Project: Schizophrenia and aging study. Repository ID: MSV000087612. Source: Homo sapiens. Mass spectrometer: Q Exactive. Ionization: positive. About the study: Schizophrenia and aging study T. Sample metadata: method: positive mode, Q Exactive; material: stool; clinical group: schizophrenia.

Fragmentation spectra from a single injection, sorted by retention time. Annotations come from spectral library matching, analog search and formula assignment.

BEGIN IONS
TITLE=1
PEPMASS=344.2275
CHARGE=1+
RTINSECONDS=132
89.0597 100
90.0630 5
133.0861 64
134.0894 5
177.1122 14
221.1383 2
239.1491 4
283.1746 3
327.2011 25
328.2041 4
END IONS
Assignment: C14H30O8, seen as [M+NH4]+; assigned to heptaethylene glycol, OCCOCCOCCOCCOCCOCCOCCO. Likely class: Organooxygen compounds.
Structure candidates for C14H30O8 [M+NH4]+, most likely first: heptaethylene glycol, OCCOCCOCCOCCOCCOCCOCCO: 96%; something else: 4%
Fragment ions: 327.2011 = C14H31O8+ (loss of NH3); 177.1122 = C8H17O4+ (loss of C6H17NO4); 133.0861 = C6H13O3+; 89.0597 = C4H9O2+

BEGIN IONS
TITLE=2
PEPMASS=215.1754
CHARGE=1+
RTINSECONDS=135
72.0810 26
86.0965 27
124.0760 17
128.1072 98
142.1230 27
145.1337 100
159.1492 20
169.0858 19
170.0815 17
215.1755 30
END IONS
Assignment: C11H23N2O2+; most likely C11H22N2O2 as [M+H]+. No structure assigned.
Structure candidates for C11H22N2O2 [M+H]+, most likely first: CCCC(=O)NCCCCNC(=O)CC (in silico): 11%; N-[5-(propanoylamino)pentyl]propanamide, CCC(=O)NCCCCCNC(=O)CC: 3%; something else: 86%
Fragment ions: 215.1755 = C11H23N2O2+ precursor; 159.1492 = C8H19N2O+ (loss of C3H4O); 145.1337 = C7H17N2O+ (loss of C4H6O); 142.1230 = C8H16NO+ (loss of C3H7NO); 128.1072 = C7H14NO+ (loss of C4H9NO); 86.0965 = C5H12N+ (loss of C6H11NO2); 72.0810 = C4H10N+ (loss of C7H13NO2)

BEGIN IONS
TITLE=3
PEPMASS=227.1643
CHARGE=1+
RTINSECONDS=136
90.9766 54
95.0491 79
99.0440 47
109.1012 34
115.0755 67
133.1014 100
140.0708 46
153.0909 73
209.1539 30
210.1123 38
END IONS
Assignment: Ion formula C13H23O3+; adduct and structure open.
Fragment ions: 209.1539 = C13H21O2+ (loss of H2O); 153.0909 = C9H13O2+ (loss of C4H10O); 133.1014 = C10H13+ (loss of C3H10O3); 115.0755 = C6H11O2+ (loss of C7H12O); 109.1012 = C8H13+ (loss of C5H10O3); 99.0440 = C5H7O2+ (loss of C8H16O); 95.0491 = C6H7O+ (loss of C7H16O2)

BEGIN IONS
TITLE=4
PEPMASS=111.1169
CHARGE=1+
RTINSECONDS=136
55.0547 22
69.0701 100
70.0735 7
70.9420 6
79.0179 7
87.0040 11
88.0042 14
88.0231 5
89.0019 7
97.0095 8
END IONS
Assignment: Ion formula C8H15+; adduct and structure open.
Fragment ions: 69.0701 = C5H9+ (loss of C3H6); 55.0547 = C4H7+ (loss of C4H8)

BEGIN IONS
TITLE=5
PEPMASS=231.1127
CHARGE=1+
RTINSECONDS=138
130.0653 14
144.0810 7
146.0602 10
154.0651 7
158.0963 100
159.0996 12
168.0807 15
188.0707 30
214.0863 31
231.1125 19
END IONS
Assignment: [M+H]+, C13H14N2O2, CC1NC(C(=O)O)Cc2c1[nH]c1ccccc21, Tetrahydroharman-3-carboxylic acid [level 2]. Class: Harmala alkaloids.
Fragment ions: 231.1125 = C13H15N2O2+ precursor; 214.0863 = C13H12NO2+ (loss of NH3); 188.0707 = C11H10NO2+ (loss of C2H5N); 168.0807 = C12H10N+ (loss of CH5NO2); 158.0963 = C11H12N+ (loss of C2H3NO2); 154.0651 = C11H8N+ (loss of C2H7NO2); 146.0602 = C9H8NO+ (loss of C4H7NO); 144.0810 = C10H10N+ (loss of C3H5NO2); 130.0653 = C9H8N+ indolylmethyl (quinolinium)

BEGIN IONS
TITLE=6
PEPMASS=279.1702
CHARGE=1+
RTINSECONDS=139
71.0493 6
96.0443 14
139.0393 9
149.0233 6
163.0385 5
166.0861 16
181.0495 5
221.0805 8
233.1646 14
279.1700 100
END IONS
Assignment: C15H23N2O3+; most likely C15H22N2O3 as [M+H]+. No structure assigned.
Fragment ions: 279.1700 = C15H23N2O3+ precursor; 233.1646 = C14H21N2O+ (loss of CH2O2); 166.0861 = C9H12NO2+ (loss of C6H11NO); 163.0385 = C9H7O3+ (loss of C6H16N2); 149.0233 = C8H5O3+ (loss of C7H18N2); 139.0393 = C7H7O3+ (loss of C8H16N2); 96.0443 = C5H6NO+ (loss of C10H17NO2); 71.0493 = C4H7O+

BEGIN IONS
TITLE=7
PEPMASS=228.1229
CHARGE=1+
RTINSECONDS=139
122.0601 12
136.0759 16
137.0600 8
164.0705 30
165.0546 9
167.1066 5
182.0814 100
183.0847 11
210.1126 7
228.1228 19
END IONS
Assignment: Ion formula C11H18NO4+; adduct and structure open.
Fragment ions: 228.1228 = C11H18NO4+ precursor; 210.1126 = C11H16NO3+ (loss of H2O); 182.0814 = C9H12NO3+ (loss of C2H6O); 167.1066 = C10H15O2+ (loss of CH3NO2); 165.0546 = C9H9O3+ (loss of C2H9NO); 164.0705 = C9H10NO2+ (loss of C2H8O2); 137.0600 = C8H9O2+ (loss of C3H9NO2); 136.0759 = C8H10NO+ (loss of C3H8O3); 122.0601 = C7H8NO+ (loss of C4H10O3)

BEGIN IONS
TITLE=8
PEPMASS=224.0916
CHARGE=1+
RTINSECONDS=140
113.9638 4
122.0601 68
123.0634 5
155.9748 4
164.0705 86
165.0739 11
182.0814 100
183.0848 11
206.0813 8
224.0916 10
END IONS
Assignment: C11H14NO4+; most likely C11H13NO4 as [M+H]+. No structure assigned. Likely class: Phenylpropanoic acids.
Structure candidates for C11H13NO4 [M+H]+, most likely first: 3-(3-acetamido-4-hydroxyphenyl)propanoic acid, CC(=O)Nc1cc(CCC(=O)O)ccc1O: 26%; something else: 74%
Fragment ions: 224.0916 = C11H14NO4+ precursor; 206.0813 = C11H12NO3+ (loss of H2O); 182.0814 = C9H12NO3+ (loss of C2H2O); 164.0705 = C9H10NO2+ (loss of C2H4O2); 122.0601 = C7H8NO+ (loss of C4H6O3)

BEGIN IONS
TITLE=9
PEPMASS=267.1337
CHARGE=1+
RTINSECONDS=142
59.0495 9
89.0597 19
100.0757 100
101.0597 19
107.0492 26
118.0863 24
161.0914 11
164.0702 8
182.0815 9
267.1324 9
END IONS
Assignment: C13H19N2O4+; most likely C13H18N2O4 as [M+H]+. No structure assigned.
Fragment ions: 267.1324 = C13H19N2O4+ precursor; 182.0815 = C9H12NO3+ (loss of C4H7NO); 164.0702 = C9H10NO2+ (loss of C4H9NO2); 161.0914 = C6H13N2O3+ (loss of C7H6O); 118.0863 = C5H12NO2+ (loss of C8H7NO2); 107.0492 = C7H7O+ (loss of C6H12N2O3); 101.0597 = C5H9O2+ (loss of C8H10N2O2); 100.0757 = C5H10NO+ (loss of C8H9NO3); 89.0597 = C4H9O2+ (loss of C9H10N2O2); 59.0495 = C3H7O+

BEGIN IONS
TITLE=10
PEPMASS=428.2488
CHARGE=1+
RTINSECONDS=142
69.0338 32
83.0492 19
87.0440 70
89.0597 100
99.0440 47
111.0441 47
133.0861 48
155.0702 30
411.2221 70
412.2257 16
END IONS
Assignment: Ion formula C18H38NO10+; adduct and structure open.
Fragment ions: 411.2221 = C18H35O10+ (loss of NH3); 155.0702 = C8H11O3+; 133.0861 = C6H13O3+; 111.0441 = C6H7O2+; 99.0440 = C5H7O2+; 89.0597 = C4H9O2+; 87.0440 = C4H7O2+; 83.0492 = C5H7O+; 69.0338 = C4H5O+

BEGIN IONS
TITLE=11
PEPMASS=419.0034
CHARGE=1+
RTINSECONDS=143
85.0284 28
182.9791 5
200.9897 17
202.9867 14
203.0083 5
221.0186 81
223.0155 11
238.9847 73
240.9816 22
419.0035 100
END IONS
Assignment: Level 3: C12H19Cl3O8 | [M+Na]+ | Sucralose or isomer | OCC1OC(OC2(CCl)OC(CCl)C(O)C2O)C(O)C(O)C1Cl. Belongs to Organic oxygen compounds > Organooxygen compounds.
Fragment ions: 419.0035 = C12H19Cl3NaO8+ precursor; 238.9847 = C6H10Cl2NaO4+ (loss of C6H9ClO4); 221.0186 = C6H11ClNaO5+ (loss of C6H8Cl2O3); 203.0083 = C6H9ClNaO4+; 85.0284 = C4H5O2+

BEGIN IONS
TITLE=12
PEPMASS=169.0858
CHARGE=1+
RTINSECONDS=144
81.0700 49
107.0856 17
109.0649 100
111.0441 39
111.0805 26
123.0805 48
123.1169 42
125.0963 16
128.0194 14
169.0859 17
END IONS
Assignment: C9H13O3+; most likely C9H12O3 as [M+H]+. No structure assigned.
Fragment ions: 169.0859 = C9H13O3+ precursor; 125.0963 = C8H13O+ (loss of CO2); 123.0805 = C8H11O+ (loss of CH2O2); 111.0805 = C7H11O+ (loss of C2H2O2); 111.0441 = C6H7O2+ (loss of C3H6O); 109.0649 = C7H9O+ (loss of C2H4O2); 107.0856 = C8H11+ (loss of CH2O3); 81.0700 = C6H9+ (loss of C3H4O3)

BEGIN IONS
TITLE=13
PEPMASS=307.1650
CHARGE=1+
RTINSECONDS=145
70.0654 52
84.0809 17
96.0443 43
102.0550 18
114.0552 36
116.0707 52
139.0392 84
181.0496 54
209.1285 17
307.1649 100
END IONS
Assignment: Ion formula C16H23N2O4+; adduct and structure open.
Fragment ions: 307.1649 = C16H23N2O4+ precursor; 209.1285 = C11H17N2O2+ (loss of C5H6O2); 181.0496 = C9H9O4+ (loss of C7H14N2); 139.0392 = C7H7O3+ (loss of C9H16N2O); 116.0707 = C5H10NO2+ (loss of C11H13NO2); 114.0552 = C5H8NO2+ (loss of C11H15NO2); 102.0550 = C4H8NO2+; 96.0443 = C5H6NO+; 84.0809 = C5H10N+; 70.0654 = C4H8N+

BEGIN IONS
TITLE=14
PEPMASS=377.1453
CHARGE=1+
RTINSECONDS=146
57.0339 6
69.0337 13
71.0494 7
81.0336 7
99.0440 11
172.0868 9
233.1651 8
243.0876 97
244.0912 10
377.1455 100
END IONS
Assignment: C17H20N4O6, [M+H]+: Riboflavin or an isomer (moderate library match). Cc1cc2nc3c(=O)[nH]c(=O)nc-3n(CC(O)C(O)C(O)CO)c2cc1C.
Fragment ions: 377.1455 = C17H21N4O6+ precursor; 243.0876 = C12H11N4O2+ (loss of C5H10O4); 172.0868 = C10H10N3+; 99.0440 = C5H7O2+; 81.0336 = C5H5O+; 71.0494 = C4H7O+; 69.0337 = C4H5O+; 57.0339 = C3H5O+

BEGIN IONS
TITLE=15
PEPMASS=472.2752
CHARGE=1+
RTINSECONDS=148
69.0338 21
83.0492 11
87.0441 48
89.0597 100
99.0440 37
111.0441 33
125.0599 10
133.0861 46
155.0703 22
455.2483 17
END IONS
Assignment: C20H42NO11+; most likely C20H38O11 as [M+NH4]+. No structure assigned.
Structure candidates for C20H38O11 [M+NH4]+, most likely first: OCCOCCOCCOCCOC1COC2C(OCCOCCOCCO)COC12 (in silico): 12%; OCCOCCOCCOCCOC=COC=COCCOCCOCCOCCO (in silico): 3%; something else: 85%
Fragment ions: 455.2483 = C20H39O11+ (loss of NH3); 155.0703 = C8H11O3+; 133.0861 = C6H13O3+; 125.0599 = C7H9O2+; 111.0441 = C6H7O2+; 99.0440 = C5H7O2+; 89.0597 = C4H9O2+; 87.0441 = C4H7O2+; 83.0492 = C5H7O+; 69.0338 = C4H5O+

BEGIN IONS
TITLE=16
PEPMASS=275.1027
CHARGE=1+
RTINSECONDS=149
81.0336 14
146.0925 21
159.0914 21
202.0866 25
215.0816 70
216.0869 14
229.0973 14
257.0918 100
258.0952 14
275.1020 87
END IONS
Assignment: C14H15N2O4+; most likely C14H14N2O4 as [M+H]+. No structure assigned.
Fragment ions: 275.1020 = C14H15N2O4+ precursor; 257.0918 = C14H13N2O3+ (loss of H2O); 229.0973 = C13H13N2O2+ (loss of CH2O2); 215.0816 = C12H11N2O2+ (loss of C2H4O2); 202.0866 = C12H12NO2+ (loss of C2H3NO2); 159.0914 = C10H11N2+ (loss of C4H4O4); 81.0336 = C5H5O+ (loss of C9H10N2O3)

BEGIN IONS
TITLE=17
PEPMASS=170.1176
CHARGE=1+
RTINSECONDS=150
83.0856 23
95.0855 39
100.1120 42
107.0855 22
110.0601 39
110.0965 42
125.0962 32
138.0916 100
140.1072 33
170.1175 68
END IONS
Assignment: Ion formula C9H16NO2+; adduct and structure open. Possibly formed in the source.
Fragment ions: 170.1175 = C9H16NO2+ precursor; 140.1072 = C8H14NO+ (loss of CH2O); 138.0916 = C8H12NO+ (loss of CH4O); 125.0962 = C8H13O+ (loss of CH3NO); 110.0965 = C7H12N+ (loss of C2H4O2); 110.0601 = C6H8NO+ (loss of C3H8O); 107.0855 = C8H11+ (loss of CH5NO2); 100.1120 = C6H14N+ (loss of C3H2O2); 95.0855 = C7H11+ (loss of C2H5NO2); 83.0856 = C6H11+ (loss of C3H5NO2)

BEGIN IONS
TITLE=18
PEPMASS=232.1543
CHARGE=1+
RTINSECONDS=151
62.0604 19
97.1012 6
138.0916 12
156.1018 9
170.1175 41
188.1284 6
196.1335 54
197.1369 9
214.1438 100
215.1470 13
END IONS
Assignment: Ion formula C11H22NO4+; adduct and structure open.
Fragment ions: 214.1438 = C11H20NO3+ (loss of H2O); 196.1335 = C11H18NO2+ (loss of 2 H2O); 188.1284 = C9H18NO3+ (loss of C2H4O); 170.1175 = C9H16NO2+ (loss of C2H6O2); 156.1018 = C8H14NO2+ (loss of C3H8O2); 138.0916 = C8H12NO+ (loss of C3H10O3); 97.1012 = C7H13+ (loss of C4H9NO4); 62.0604 = C2H8NO+ (loss of C9H14O3)

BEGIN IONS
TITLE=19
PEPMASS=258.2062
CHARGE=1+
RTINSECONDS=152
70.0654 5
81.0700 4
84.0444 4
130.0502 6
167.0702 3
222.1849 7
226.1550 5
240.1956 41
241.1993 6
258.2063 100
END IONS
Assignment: C14H28NO3+; most likely C14H27NO3 as [M+H]+. No structure assigned.
Structure candidates for C14H27NO3 [M+H]+, most likely first: CC1NC(CCCCCCCC(=O)O)CCC1O: 7%; CCCCCC(O)C=CCNC(C(=O)O)C(C)C: 4%; something else: 89%
Fragment ions: 258.2063 = C14H28NO3+ precursor; 240.1956 = C14H26NO2+ (loss of H2O); 222.1849 = C14H24NO+ (loss of 2 H2O); 130.0502 = C5H8NO3+ (loss of C9H20); 84.0444 = C4H6NO+ (loss of C10H22O2); 81.0700 = C6H9+ (loss of C8H19NO3); 70.0654 = C4H8N+ (loss of C10H20O3)

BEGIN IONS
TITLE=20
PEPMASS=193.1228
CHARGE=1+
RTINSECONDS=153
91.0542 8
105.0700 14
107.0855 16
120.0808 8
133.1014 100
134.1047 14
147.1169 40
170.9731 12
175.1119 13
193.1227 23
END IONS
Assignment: Ion formula C12H17O2+; adduct and structure open.
Structure candidates for C12H16O2 [M+H]+, most likely first: CC(=O)OC1CC2CC1C1CC=CC21: 21%; C=C(C)C1C=CC2(C)OC(=O)CC2C1: 6%; something else: 73%
Fragment ions: 193.1227 = C12H17O2+ precursor; 175.1119 = C12H15O+ (loss of H2O); 147.1169 = C11H15+ (loss of CH2O2); 133.1014 = C10H13+ (loss of C2H4O2); 107.0855 = C8H11+ (loss of C4H6O2); 105.0700 = C8H9+ (loss of C4H8O2); 91.0542 = C7H7+ (loss of C5H10O2)

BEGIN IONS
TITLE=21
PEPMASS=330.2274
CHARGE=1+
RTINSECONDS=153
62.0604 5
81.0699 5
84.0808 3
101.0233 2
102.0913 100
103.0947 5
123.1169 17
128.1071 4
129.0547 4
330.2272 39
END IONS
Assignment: C17H32NO5+; most likely C17H31NO5 as [M+H]+. No structure assigned.
Structure candidates for C17H31NO5 [M+H]+, most likely first: CCOC(=O)CCC(=O)OC1CC(C)(C)N(CCO)C(C)(C)C1 (in silico): 20%; CCOC(=O)CCC(=O)OC(C)N1C(C)(C)CC(O)CC1(C)C: 3%; something else: 77%
Fragment ions: 330.2272 = C17H32NO5+ precursor; 129.0547 = C6H9O3+; 128.1071 = C7H14NO+; 123.1169 = C9H15+; 102.0913 = C5H12NO+; 81.0699 = C6H9+; 62.0604 = C2H8NO+

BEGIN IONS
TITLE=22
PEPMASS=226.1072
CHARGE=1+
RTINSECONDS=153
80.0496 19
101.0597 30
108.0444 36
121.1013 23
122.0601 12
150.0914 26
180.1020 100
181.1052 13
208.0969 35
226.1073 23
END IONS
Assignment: C11H16NO4+; most likely C11H15NO4 as [M+H]+. No structure assigned.
Structure candidates for C11H15NO4 [M+H]+, most likely first: 5-[2-formyl-5-(hydroxymethyl)pyrrol-1-yl]pentanoic acid, O=Cc1ccc(CO)n1CCCCC(=O)O (in silico): 11%; something else: 89%
Fragment ions: 226.1073 = C11H16NO4+ precursor; 208.0969 = C11H14NO3+ (loss of H2O); 180.1020 = C10H14NO2+ (loss of CH2O2); 150.0914 = C9H12NO+ (loss of C2H4O3); 122.0601 = C7H8NO+ (loss of C4H8O3); 121.1013 = C9H13+ (loss of C2H3NO4); 108.0444 = C6H6NO+ (loss of C5H10O3); 101.0597 = C5H9O2+ (loss of C6H7NO2); 80.0496 = C5H6N+ (loss of C6H10O4)

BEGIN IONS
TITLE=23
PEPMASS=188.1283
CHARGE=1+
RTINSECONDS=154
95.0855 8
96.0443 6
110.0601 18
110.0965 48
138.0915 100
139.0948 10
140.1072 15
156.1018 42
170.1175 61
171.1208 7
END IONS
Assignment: C9H18NO3+; most likely C9H17NO3 as [M+H]+. No structure assigned.
Fragment ions: 170.1175 = C9H16NO2+ (loss of H2O); 156.1018 = C8H14NO2+ (loss of CH4O); 140.1072 = C8H14NO+ (loss of CH4O2); 138.0915 = C8H12NO+ (loss of CH6O2); 110.0965 = C7H12N+ (loss of C2H6O3); 110.0601 = C6H8NO+ (loss of C3H10O2); 96.0443 = C5H6NO+ (loss of C4H12O2); 95.0855 = C7H11+ (loss of C2H7NO3)

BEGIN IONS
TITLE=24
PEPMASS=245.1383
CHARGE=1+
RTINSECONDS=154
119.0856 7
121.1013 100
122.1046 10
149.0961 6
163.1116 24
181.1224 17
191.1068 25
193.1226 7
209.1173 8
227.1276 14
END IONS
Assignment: C12H21O5+; most likely C12H20O5 as [M+H]+. No structure assigned.
Fragment ions: 227.1276 = C12H19O4+ (loss of H2O); 209.1173 = C12H17O3+ (loss of 2 H2O); 191.1068 = C12H15O2+ (loss of 3 H2O); 181.1224 = C11H17O2+ (loss of CH2O2 + H2O); 163.1116 = C11H15O+ (loss of CH6O4); 149.0961 = C10H13O+ (loss of C2H8O4); 121.1013 = C9H13+ (loss of C3H8O5); 119.0856 = C9H11+ (loss of C3H10O5)

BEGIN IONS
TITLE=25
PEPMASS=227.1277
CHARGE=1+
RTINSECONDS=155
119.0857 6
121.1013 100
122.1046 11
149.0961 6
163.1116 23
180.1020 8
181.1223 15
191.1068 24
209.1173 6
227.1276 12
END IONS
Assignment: Ion formula C12H19O4+; adduct and structure open.
Fragment ions: 227.1276 = C12H19O4+ precursor; 209.1173 = C12H17O3+ (loss of H2O); 191.1068 = C12H15O2+ (loss of 2 H2O); 181.1223 = C11H17O2+ (loss of CH2O2); 163.1116 = C11H15O+ (loss of CH2O2 + H2O); 149.0961 = C10H13O+ (loss of C2H6O3); 121.1013 = C9H13+ (loss of C3H6O4); 119.0857 = C9H11+ (loss of C3H8O4)

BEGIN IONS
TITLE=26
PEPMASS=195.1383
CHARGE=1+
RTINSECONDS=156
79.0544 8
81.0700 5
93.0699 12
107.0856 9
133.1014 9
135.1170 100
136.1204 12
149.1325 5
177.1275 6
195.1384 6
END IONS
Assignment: Ion formula C12H19O2+; adduct and structure open.
Fragment ions: 195.1384 = C12H19O2+ precursor; 177.1275 = C12H17O+ (loss of H2O); 149.1325 = C11H17+ (loss of CH2O2); 135.1170 = C10H15+ (loss of C2H4O2); 133.1014 = C10H13+ (loss of C2H6O2); 107.0856 = C8H11+ (loss of C4H8O2); 93.0699 = C7H9+ (loss of C5H10O2); 81.0700 = C6H9+ (loss of C6H10O2); 79.0544 = C6H7+ (loss of C6H12O2)

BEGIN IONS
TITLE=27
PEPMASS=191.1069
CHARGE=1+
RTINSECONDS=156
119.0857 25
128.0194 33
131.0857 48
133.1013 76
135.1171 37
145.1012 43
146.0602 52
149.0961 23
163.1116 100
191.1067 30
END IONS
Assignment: Ion formula C12H15O2+; adduct and structure open.
Fragment ions: 191.1067 = C12H15O2+ precursor; 163.1116 = C11H15O+ (loss of CO); 149.0961 = C10H13O+ (loss of C2H2O); 145.1012 = C11H13+ (loss of CH2O2); 135.1171 = C10H15+ (loss of C2O2); 133.1013 = C10H13+ (loss of C2H2O2); 131.0857 = C10H11+ (loss of C2H4O2); 119.0857 = C9H11+ (loss of C3H4O2)

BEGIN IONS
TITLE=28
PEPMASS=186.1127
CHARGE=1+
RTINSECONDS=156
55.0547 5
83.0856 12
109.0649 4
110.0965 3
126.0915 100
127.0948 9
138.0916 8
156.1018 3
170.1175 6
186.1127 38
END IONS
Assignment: Ion formula C9H16NO3+; adduct and structure open.
Fragment ions: 186.1127 = C9H16NO3+ precursor; 138.0916 = C8H12NO+ (loss of CH4O2); 126.0915 = C7H12NO+ (loss of C2H4O2); 83.0856 = C6H11+ (loss of C3H5NO3); 55.0547 = C4H7+ (loss of C5H9NO3)

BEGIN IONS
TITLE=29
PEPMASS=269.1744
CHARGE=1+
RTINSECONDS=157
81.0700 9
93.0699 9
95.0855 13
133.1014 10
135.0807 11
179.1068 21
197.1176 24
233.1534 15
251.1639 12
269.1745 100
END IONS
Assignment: Precursor ion composition C15H25O4+; no structure assigned.
Fragment ions: 269.1745 = C15H25O4+ precursor; 251.1639 = C15H23O3+ (loss of H2O); 233.1534 = C15H21O2+ (loss of 2 H2O); 197.1176 = C11H17O3+ (loss of C4H8O); 179.1068 = C11H15O2+ (loss of C4H10O2); 135.0807 = C9H11O+ (loss of C6H14O3); 133.1014 = C10H13+ (loss of C5H12O4); 95.0855 = C7H11+ (loss of C8H14O4); 93.0699 = C7H9+ (loss of C8H16O4); 81.0700 = C6H9+ (loss of C9H16O4)

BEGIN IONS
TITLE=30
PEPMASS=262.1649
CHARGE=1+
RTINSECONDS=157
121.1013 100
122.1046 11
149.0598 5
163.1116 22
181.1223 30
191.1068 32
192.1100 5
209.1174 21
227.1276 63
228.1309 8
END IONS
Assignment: Ion formula C12H24NO5+; adduct and structure open.
Fragment ions: 227.1276 = C12H19O4+ (loss of H2O + NH3); 209.1174 = C12H17O3+ (loss of 2 H2O + NH3); 191.1068 = C12H15O2+ (loss of H9NO3); 181.1223 = C11H17O2+ (loss of CH7NO3); 163.1116 = C11H15O+ (loss of CH9NO4); 149.0598 = C9H9O2+ (loss of C3H15NO3); 121.1013 = C9H13+ (loss of C3H11NO5)
